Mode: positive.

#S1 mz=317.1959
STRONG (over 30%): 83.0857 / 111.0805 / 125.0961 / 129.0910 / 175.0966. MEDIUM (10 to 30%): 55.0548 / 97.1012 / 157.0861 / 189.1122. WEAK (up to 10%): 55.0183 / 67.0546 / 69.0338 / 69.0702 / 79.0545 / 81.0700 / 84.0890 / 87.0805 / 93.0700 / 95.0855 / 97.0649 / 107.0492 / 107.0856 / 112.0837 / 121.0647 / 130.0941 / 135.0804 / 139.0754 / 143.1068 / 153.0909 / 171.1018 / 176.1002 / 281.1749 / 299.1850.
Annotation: C16H29O6+; most likely C16H28O6 as [M+H]+. No structure assigned. RT 248 s.
Structure candidates for C16H28O6 [M+H]+, most likely first: O=C(O)CCCCCCCOC(=O)CCCCCCC(=O)O (in silico), p=14%; CCC(CCCC(=O)O)COC(=O)CCCCCCC(=O)O (in silico), p=4%; not listed, p=82%
Peak assignments: 189.1122: C9H17O4+; 175.0966: C8H15O4+; 171.1018: C9H15O3+; 157.0861: C8H13O3+; 143.1068: C8H15O2+; 139.0754: C8H11O2+; 129.0910: C7H13O2+; 111.0805: C7H11O+; 107.0856: C8H11+; 97.1012: C7H13+; 83.0857: C6H11+; 69.0702: C5H9+; 55.0548: C4H7+

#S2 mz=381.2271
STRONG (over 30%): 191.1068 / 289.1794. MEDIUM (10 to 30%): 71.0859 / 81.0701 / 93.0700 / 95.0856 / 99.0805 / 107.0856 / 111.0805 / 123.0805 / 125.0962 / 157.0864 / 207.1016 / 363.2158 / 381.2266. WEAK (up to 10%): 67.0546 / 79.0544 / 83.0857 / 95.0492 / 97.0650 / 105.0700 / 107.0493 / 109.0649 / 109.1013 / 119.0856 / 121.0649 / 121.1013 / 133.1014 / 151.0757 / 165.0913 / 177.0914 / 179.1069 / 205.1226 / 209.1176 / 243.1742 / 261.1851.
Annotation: Best ion formula, uncertain: C21H33O6+. Another ion of the same compound would help confirm this. RT 249 s.
Peak assignments: 381.2266: C21H33O6+ precursor; 363.2158: C21H31O5+ (H2O lost); 289.1794: C18H25O3+ (C3H8O3 lost); 261.1851: C17H25O2+; 243.1742: C17H23O+; 209.1176: C12H17O3+; 207.1016: C12H15O3+; 205.1226: C13H17O2+; 191.1068: C12H15O2+; 179.1069: C11H15O2+; 177.0914: C11H13O2+; 165.0913: C10H13O2+; 157.0864: C8H13O3+; 151.0757: C9H11O2+; 121.0649: C8H9O+; 119.0856: C9H11+; 111.0805: C7H11O+; 109.1013: C8H13+; 109.0649: C7H9O+; 107.0856: C8H11+; 107.0493: C7H7O+; 105.0700: C8H9+; 99.0805: C6H11O+; 97.0650: C6H9O+; 95.0856: C7H11+; 95.0492: C6H7O+; 93.0700: C7H9+; 83.0857: C6H11+; 81.0701: C6H9+; 79.0544: C6H7+; 71.0859: C5H11+; 67.0546: C5H7+

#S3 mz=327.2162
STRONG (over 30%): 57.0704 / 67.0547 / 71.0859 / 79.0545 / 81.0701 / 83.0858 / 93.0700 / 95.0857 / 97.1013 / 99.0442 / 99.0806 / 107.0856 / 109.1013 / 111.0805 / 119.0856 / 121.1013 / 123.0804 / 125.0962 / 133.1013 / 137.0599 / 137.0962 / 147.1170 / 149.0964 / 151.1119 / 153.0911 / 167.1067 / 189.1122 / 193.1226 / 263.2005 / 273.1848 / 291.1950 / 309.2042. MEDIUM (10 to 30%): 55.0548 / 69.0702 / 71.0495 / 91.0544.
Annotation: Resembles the [M+H]+ spectrum of FA 18:3;O (m/z 295.2268); the precursor differs by +O2. That gives C18H30O5 ([M+H]+). Treat the relationship as a lead only. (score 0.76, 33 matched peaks). RT 250 s.
Peak assignments: 193.1226: C12H17O2+; 167.1067: C10H15O2+; 153.0911: C9H13O2+; 151.1119: C10H15O+; 147.1170: C11H15+; 137.0962: C9H13O+; 137.0599: C8H9O2+; 119.0856: C9H11+; 109.1013: C8H13+; 107.0856: C8H11+; 99.0806: C6H11O+; 99.0442: C5H7O2+; 97.1013: C7H13+; 95.0857: C7H11+; 93.0700: C7H9+; 91.0544: C7H7+; 83.0858: C6H11+; 81.0701: C6H9+; 79.0545: C6H7+; 71.0859: C5H11+; 71.0495: C4H7O+; 69.0702: C5H9+; 67.0547: C5H7+; 57.0704: C4H9+; 55.0548: C4H7+

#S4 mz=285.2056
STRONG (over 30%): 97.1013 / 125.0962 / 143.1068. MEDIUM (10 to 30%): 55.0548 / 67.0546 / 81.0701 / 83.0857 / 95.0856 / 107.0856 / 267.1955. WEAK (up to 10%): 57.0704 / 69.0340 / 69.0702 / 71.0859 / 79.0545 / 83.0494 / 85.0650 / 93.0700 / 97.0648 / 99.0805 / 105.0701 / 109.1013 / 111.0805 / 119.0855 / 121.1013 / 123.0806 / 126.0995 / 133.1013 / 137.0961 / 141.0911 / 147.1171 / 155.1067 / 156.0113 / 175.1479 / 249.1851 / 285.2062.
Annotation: Composition C16H29O4+; not identified further. RT 252 s.
Peak assignments: 285.2062: C16H29O4+ precursor; 267.1955: C16H27O3+ (H2O lost); 249.1851: C16H25O2+ (2 H2O lost); 143.1068: C8H15O2+; 111.0805: C7H11O+; 109.1013: C8H13+; 107.0856: C8H11+; 99.0805: C6H11O+; 97.1013: C7H13+; 95.0856: C7H11+; 93.0700: C7H9+; 85.0650: C5H9O+; 83.0857: C6H11+; 81.0701: C6H9+; 79.0545: C6H7+; 69.0702: C5H9+; 67.0546: C5H7+; 57.0704: C4H9+; 55.0548: C4H7+

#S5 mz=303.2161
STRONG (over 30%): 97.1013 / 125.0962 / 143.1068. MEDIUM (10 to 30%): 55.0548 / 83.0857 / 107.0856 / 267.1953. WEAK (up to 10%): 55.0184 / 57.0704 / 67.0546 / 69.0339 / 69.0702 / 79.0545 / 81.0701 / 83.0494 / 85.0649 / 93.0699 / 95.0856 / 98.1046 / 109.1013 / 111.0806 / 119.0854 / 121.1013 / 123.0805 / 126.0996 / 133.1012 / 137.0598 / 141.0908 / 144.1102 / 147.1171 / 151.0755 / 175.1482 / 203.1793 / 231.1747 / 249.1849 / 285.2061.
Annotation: C16H31O5+; most likely C16H30O5 as [M+H]+. No structure assigned. RT 253 s.
Structure candidates for C16H30O5 [M+H]+, most likely first: 8-(8-hydroxyoctanoyloxy)octanoic acid, O=C(O)CCCCCCCOC(=O)CCCCCCCO, p=10%; not listed, p=90%
Peak assignments: 285.2061: C16H29O4+ (H2O lost); 267.1953: C16H27O3+ (2 H2O lost); 249.1849: C16H25O2+ (3 H2O lost); 143.1068: C8H15O2+; 107.0856: C8H11+; 97.1013: C7H13+; 95.0856: C7H11+; 83.0857: C6H11+; 81.0701: C6H9+; 79.0545: C6H7+; 69.0702: C5H9+; 67.0546: C5H7+; 55.0548: C4H7+

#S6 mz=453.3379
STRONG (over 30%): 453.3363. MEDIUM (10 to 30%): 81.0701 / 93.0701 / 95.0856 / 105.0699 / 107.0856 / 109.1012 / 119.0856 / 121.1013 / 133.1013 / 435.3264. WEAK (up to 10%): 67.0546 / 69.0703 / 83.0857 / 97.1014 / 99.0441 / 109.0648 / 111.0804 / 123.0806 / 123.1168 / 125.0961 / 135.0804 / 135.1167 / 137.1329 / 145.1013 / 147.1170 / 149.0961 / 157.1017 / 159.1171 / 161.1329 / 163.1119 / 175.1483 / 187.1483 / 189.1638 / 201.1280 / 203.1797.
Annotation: Composition C30H45O3+; not identified further. RT 254 s.
Peak assignments: 453.3363: C30H45O3+ precursor; 435.3264: C30H43O2+ (H2O lost); 203.1797: C15H23+; 201.1280: C14H17O+; 189.1638: C14H21+; 187.1483: C14H19+; 175.1483: C13H19+; 163.1119: C11H15O+; 161.1329: C12H17+; 159.1171: C12H15+; 157.1017: C12H13+; 149.0961: C10H13O+; 147.1170: C11H15+; 145.1013: C11H13+; 137.1329: C10H17+; 135.1167: C10H15+; 135.0804: C9H11O+; 123.1168: C9H15+; 119.0856: C9H11+; 111.0804: C7H11O+; 109.1012: C8H13+; 109.0648: C7H9O+; 107.0856: C8H11+; 105.0699: C8H9+; 99.0441: C5H7O2+; 97.1014: C7H13+; 95.0856: C7H11+; 93.0701: C7H9+; 83.0857: C6H11+; 81.0701: C6H9+; 69.0703: C5H9+; 67.0546: C5H7+

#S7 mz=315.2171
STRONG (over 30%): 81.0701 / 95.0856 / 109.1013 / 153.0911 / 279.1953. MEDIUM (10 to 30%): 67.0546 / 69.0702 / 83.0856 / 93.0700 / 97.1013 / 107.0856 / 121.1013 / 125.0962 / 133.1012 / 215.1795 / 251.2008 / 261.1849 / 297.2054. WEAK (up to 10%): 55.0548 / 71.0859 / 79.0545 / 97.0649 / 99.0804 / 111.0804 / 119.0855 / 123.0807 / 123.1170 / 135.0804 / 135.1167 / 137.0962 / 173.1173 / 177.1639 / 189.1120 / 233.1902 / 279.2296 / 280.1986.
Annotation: C17H31O5+; most likely C17H30O5 as [M+H]+. No structure assigned. RT 256 s.
Structure candidates for C17H30O5 [M+H]+, most likely first: 9-oxoheptadecanedioic acid, O=C(O)CCCCCCCC(=O)CCCCCCCC(=O)O, p=20%; O=C(O)CCCCCCCCC(=O)CCCCCCC(=O)O (in silico), p=4%; not listed, p=76%
Peak assignments: 297.2054: C17H29O4+ (H2O lost); 279.1953: C17H27O3+ (2 H2O lost); 261.1849: C17H25O2+ (3 H2O lost); 251.2008: C16H27O2+ (CH2O2 + H2O lost); 233.1902: C16H25O+ (CH6O4 lost); 215.1795: C16H23+; 189.1120: C9H17O4+; 177.1639: C13H21+; 173.1173: C9H17O3+; 153.0911: C9H13O2+; 137.0962: C9H13O+; 135.1167: C10H15+; 135.0804: C9H11O+; 123.1170: C9H15+; 119.0855: C9H11+; 111.0804: C7H11O+; 109.1013: C8H13+; 107.0856: C8H11+; 99.0804: C6H11O+; 97.1013: C7H13+; 97.0649: C6H9O+; 95.0856: C7H11+; 93.0700: C7H9+; 83.0856: C6H11+; 81.0701: C6H9+; 79.0545: C6H7+; 71.0859: C5H11+; 69.0702: C5H9+; 67.0546: C5H7+; 55.0548: C4H7+

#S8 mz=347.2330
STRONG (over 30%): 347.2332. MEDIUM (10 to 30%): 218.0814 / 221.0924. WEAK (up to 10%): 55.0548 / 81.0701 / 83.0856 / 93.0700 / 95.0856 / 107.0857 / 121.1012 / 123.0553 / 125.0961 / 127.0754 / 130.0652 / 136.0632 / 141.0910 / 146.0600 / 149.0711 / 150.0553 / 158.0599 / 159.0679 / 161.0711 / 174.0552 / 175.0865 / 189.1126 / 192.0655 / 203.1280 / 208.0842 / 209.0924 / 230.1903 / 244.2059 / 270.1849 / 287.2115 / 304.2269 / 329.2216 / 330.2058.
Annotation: C20H31N2O3+; most likely C20H30N2O3 as [M+H]+. No structure assigned. RT 261 s.
Peak assignments: 347.2332: C20H31N2O3+ precursor; 330.2058: C20H28NO3+ (NH3 lost); 329.2216: C20H29N2O2+ (H2O lost); 304.2269: C19H30NO2+ (HNCO lost); 287.2115: C18H27N2O+ (C2H4O2 lost); 270.1849: C18H24NO+ (C2H7NO2 lost); 244.2059: C17H26N+; 230.1903: C16H24N+; 221.0924: C11H13N2O3+; 218.0814: C12H12NO3+; 209.0924: C10H13N2O3+; 208.0842: C10H12N2O3+•; 192.0655: C10H10NO3+; 175.0865: C10H11N2O+; 174.0552: C10H8NO2+; 161.0711: C9H9N2O+; 159.0679: C10H9NO+•; 158.0599: C10H8NO+; 150.0553: C8H8NO2+; 149.0711: C8H9N2O+; 146.0600: C9H8NO+; 141.0910: C8H13O2+; 136.0632: C7H8N2O+•; 130.0652: C9H8N+; 127.0754: C7H11O2+; 123.0553: C6H7N2O+; 107.0857: C8H11+; 95.0856: C7H11+; 93.0700: C7H9+; 83.0856: C6H11+; 81.0701: C6H9+; 55.0548: C4H7+

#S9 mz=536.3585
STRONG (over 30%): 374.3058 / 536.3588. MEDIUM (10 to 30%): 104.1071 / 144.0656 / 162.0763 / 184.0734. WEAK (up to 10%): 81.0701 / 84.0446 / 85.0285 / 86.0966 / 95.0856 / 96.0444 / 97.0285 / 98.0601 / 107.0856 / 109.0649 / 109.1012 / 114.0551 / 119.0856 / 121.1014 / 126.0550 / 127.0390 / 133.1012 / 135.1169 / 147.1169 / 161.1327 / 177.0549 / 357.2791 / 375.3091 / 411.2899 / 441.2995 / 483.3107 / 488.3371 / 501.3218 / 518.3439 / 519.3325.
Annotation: Level 4: C30H49NO7 | [M+H]+. RT 262 s.
Peak assignments: 536.3588: C30H50NO7+ precursor; 519.3325: C30H47O7+ (NH3 lost); 411.2899: C27H39O3+; 374.3058: C24H40NO2+; 357.2791: C24H37O2+; 184.0734: C9H12O4+•; 162.0763: C6H12NO4+; 161.1327: C12H17+; 144.0656: C6H10NO3+; 135.1169: C10H15+; 127.0390: C6H7O3+; 126.0550: C6H8NO2+; 114.0551: C5H8NO2+; 109.0649: C7H9O+; 107.0856: C8H11+; 104.1071: C5H14NO+; 97.0285: C5H5O2+; 96.0444: C5H6NO+; 95.0856: C7H11+; 85.0285: C4H5O2+; 84.0446: C4H6NO+; 81.0701: C6H9+

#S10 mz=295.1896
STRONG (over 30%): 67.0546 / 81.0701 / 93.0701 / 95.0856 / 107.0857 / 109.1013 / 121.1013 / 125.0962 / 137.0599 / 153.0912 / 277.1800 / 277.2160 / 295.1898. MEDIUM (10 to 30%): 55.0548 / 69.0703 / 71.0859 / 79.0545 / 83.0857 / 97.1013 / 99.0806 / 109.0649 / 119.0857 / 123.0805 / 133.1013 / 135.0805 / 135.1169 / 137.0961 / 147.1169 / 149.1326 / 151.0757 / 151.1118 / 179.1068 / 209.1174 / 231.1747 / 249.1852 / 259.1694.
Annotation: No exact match. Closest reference: FA 18:2;O3 ([M+H-2H2O]+ 293.2111), shifted by +1.9793 (+O -CH2). Ion formula C17H27O4+. The scaffold is a hypothesis. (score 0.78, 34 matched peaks). RT 264 s.
Peak assignments: 295.1898: C17H27O4+ precursor; 277.1800: C17H25O3+ (H2O lost); 259.1694: C17H23O2+ (2 H2O lost); 249.1852: C16H25O2+ (CH2O2 lost); 231.1747: C16H23O+ (CH2O2 + H2O lost); 153.0912: C9H13O2+; 151.1118: C10H15O+; 151.0757: C9H11O2+; 149.1326: C11H17+; 147.1169: C11H15+; 137.0961: C9H13O+; 137.0599: C8H9O2+; 135.1169: C10H15+; 135.0805: C9H11O+; 119.0857: C9H11+; 109.1013: C8H13+; 109.0649: C7H9O+; 107.0857: C8H11+; 99.0806: C6H11O+; 97.1013: C7H13+; 95.0856: C7H11+; 93.0701: C7H9+; 83.0857: C6H11+; 81.0701: C6H9+; 79.0545: C6H7+; 69.0703: C5H9+; 67.0546: C5H7+; 55.0548: C4H7+

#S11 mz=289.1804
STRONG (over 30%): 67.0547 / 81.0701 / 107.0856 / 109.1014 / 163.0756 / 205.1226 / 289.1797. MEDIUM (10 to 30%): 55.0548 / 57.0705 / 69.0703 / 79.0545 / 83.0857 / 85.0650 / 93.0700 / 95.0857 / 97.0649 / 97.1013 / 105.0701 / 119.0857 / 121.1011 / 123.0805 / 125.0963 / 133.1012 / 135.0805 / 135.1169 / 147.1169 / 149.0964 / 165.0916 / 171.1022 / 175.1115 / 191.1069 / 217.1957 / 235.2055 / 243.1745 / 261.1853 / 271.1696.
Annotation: Composition C18H25O3+; not identified further. RT 265 s.
Peak assignments: 289.1797: C18H25O3+ precursor; 271.1696: C18H23O2+ (H2O lost); 261.1853: C17H25O2+ (CO lost); 243.1745: C17H23O+ (CH2O2 lost); 217.1957: C16H25+ (C2O3 lost); 205.1226: C13H17O2+ (C5H8O lost); 191.1069: C12H15O2+ (C6H10O lost); 175.1115: C12H15O+; 171.1022: C9H15O3+; 165.0916: C10H13O2+; 163.0756: C10H11O2+; 149.0964: C10H13O+; 147.1169: C11H15+; 135.1169: C10H15+; 135.0805: C9H11O+; 119.0857: C9H11+; 109.1014: C8H13+; 107.0856: C8H11+; 105.0701: C8H9+; 97.1013: C7H13+; 97.0649: C6H9O+; 95.0857: C7H11+; 93.0700: C7H9+; 85.0650: C5H9O+; 83.0857: C6H11+; 81.0701: C6H9+; 79.0545: C6H7+; 69.0703: C5H9+; 67.0547: C5H7+; 57.0705: C4H9+; 55.0548: C4H7+

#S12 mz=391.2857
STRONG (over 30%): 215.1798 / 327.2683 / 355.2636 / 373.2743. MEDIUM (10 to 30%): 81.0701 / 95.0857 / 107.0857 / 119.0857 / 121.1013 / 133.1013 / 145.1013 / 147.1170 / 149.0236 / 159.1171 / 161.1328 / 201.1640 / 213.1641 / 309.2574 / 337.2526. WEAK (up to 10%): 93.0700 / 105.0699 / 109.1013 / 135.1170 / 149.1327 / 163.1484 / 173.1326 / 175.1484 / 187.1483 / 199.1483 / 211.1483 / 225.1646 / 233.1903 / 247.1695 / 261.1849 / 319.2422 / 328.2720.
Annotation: C24H38O4, [M+H]+: 12-Ketolithocholic acid or an isomer (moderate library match). CC(CCC(=O)O)C1CCC2C3CCC4CC(O)CCC4(C)C3CC(=O)C12C. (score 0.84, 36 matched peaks). RT 266 s.
Peak assignments: 373.2743: C24H37O3+ (H2O lost); 355.2636: C24H35O2+ (2 H2O lost); 337.2526: C24H33O+ (3 H2O lost); 327.2683: C23H35O+ (CH2O2 + H2O lost); 319.2422: C24H31+ (H8O4 lost); 309.2574: C23H33+ (CH6O4 lost); 261.1849: C17H25O2+; 247.1695: C16H23O2+; 215.1798: C16H23+; 213.1641: C16H21+; 211.1483: C16H19+; 201.1640: C15H21+; 199.1483: C15H19+; 187.1483: C14H19+; 175.1484: C13H19+; 173.1326: C13H17+; 163.1484: C12H19+; 161.1328: C12H17+; 159.1171: C12H15+; 149.1327: C11H17+; 147.1170: C11H15+; 145.1013: C11H13+; 135.1170: C10H15+; 119.0857: C9H11+; 109.1013: C8H13+; 107.0857: C8H11+; 105.0699: C8H9+; 95.0857: C7H11+

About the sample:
Species: Homo sapiens
Mass spectrometer: Q Exactive
Preparation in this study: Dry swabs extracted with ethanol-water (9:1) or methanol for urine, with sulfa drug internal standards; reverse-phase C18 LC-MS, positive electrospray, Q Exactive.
Material: feces
Extract: ethanol-water (9:1)
Method: C18 positive ESI, Q Exactive
Clinical group: healthy
Project: Amerindians UrbanizationGradient
